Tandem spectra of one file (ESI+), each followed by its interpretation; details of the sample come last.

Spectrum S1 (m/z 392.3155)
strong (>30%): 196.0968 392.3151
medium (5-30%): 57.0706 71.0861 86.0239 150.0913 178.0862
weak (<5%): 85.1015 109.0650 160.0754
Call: The ion is C24H42NO3+. Elutes at 375 s.
Assigned peaks: 392.3151 = C24H42NO3+ (precursor) | 196.0968 = C10H14NO3+ | 178.0862 = C10H12NO2+ | 160.0754 = C10H10NO+ | 150.0913 = C9H12NO+ | 109.0650 = C7H9O+ | 86.0239 = C3H4NO2+ | 85.1015 = C6H13+ | 71.0861 = C5H11+ | 57.0706 = C4H9+

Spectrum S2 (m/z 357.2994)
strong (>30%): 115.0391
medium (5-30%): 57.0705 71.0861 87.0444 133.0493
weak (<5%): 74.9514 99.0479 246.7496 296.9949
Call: C21H41O4+; most likely C21H40O4 as [M+H]+. No structure assigned. Likely class: Fatty Acyls. Elutes at 378 s.
Structure candidates for C21H40O4 [M+H]+, most likely first: bis(2-ethylhexyl) pentanedioate, CCCCC(CC)COC(=O)CCCC(=O)OCC(CC)CCCC: 14% | bis(2-ethylhexyl) 2-methylbutanedioate, CCCCC(CC)COC(=O)CC(C)C(=O)OCC(CC)CCCC: 3% | not listed: 83%
Assigned peaks: 133.0493 = C5H9O4+ | 115.0391 = C5H7O3+ | 87.0444 = C4H7O2+ | 71.0861 = C5H11+ | 57.0705 = C4H9+

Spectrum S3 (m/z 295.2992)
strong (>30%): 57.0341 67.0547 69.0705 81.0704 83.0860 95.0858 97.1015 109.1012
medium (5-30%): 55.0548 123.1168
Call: The ion is C20H39O+. Elutes at 376 s.
Assigned peaks: 123.1168 = C9H15+ | 109.1012 = C8H13+ | 97.1015 = C7H13+ | 95.0858 = C7H11+ | 83.0860 = C6H11+ | 81.0704 = C6H9+ | 69.0705 = C5H9+ | 67.0547 = C5H7+ | 57.0341 = C3H5O+ | 55.0548 = C4H7+

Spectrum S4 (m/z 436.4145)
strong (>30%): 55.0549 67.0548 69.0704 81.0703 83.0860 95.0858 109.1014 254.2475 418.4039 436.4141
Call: Tentative composition C28H54NO2+. Elutes at 377 s.
Assigned peaks: 436.4141 = C28H54NO2+ (precursor) | 418.4039 = C28H52NO+ | 254.2475 = C16H32NO+ | 109.1014 = C8H13+ | 95.0858 = C7H11+ | 83.0860 = C6H11+ | 81.0703 = C6H9+ | 69.0704 = C5H9+ | 67.0548 = C5H7+ | 55.0549 = C4H7+

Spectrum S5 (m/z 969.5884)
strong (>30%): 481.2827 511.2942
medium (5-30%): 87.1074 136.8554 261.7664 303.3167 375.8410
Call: No annotation. Elutes at 383 s.

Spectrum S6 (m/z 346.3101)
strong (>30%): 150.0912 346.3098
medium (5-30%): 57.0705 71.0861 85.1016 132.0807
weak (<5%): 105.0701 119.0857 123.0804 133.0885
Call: Tentative composition C23H40NO+. Elutes at 374 s.
Assigned peaks: 346.3098 = C23H40NO+ (precursor) | 150.0912 = C9H12NO+ | 132.0807 = C9H10N+ | 119.0857 = C9H11+ | 105.0701 = C8H9+ | 85.1016 = C6H13+ | 71.0861 = C5H11+ | 57.0705 = C4H9+

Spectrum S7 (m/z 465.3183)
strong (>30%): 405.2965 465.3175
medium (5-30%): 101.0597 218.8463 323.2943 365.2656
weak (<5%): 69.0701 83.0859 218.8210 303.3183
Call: C25H46NaO6+; most likely C25H46O6 as [M+Na]+. No structure assigned. Elutes at 372 s.
Assigned peaks: 465.3175 = C25H46NaO6+ (precursor) | 405.2965 = C23H42NaO4+ | 365.2656 = C20H38NaO4+ | 323.2943 = C21H39O2+ | 101.0597 = C5H9O2+ | 83.0859 = C6H11+ | 69.0701 = C5H9+

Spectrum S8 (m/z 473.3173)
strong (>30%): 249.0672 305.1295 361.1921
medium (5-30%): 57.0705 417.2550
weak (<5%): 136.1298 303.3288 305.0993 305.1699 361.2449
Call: C29H46O3P+; most likely C29H45O3P as [M+H]+. No structure assigned. Likely class: Benzene and substituted derivatives. Elutes at 380 s.
Structure candidates for C29H45O3P [M+H]+, most likely first: CC(C)(C)c1ccc(OP(C)(=O)Oc2ccc(C(C)(C)C)cc2C(C)(C)C)c(C(C)(C)C)c1: 25% | bis(2,4-ditert-butylphenyl) methyl phosphite, COP(Oc1ccc(C(C)(C)C)cc1C(C)(C)C)Oc1ccc(C(C)(C)C)cc1C(C)(C)C: 14% | Cc1cc(C(C)(C)C)c(OP(O)Oc2ccc(C(C)(C)C)cc2C(C)(C)C)c(C(C)(C)C)c1: 11% | not listed: 50%
Assigned peaks: 417.2550 = C25H38O3P+ | 361.1921 = C21H30O3P+ | 305.1295 = C17H22O3P+ | 249.0672 = C13H14O3P+ | 57.0705 = C4H9+

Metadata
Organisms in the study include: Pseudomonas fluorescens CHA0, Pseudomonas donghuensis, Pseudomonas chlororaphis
Acquired on: Q Exactive HF
Preparation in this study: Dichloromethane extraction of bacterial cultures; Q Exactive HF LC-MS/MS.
Extract: dichloromethane
Dataset: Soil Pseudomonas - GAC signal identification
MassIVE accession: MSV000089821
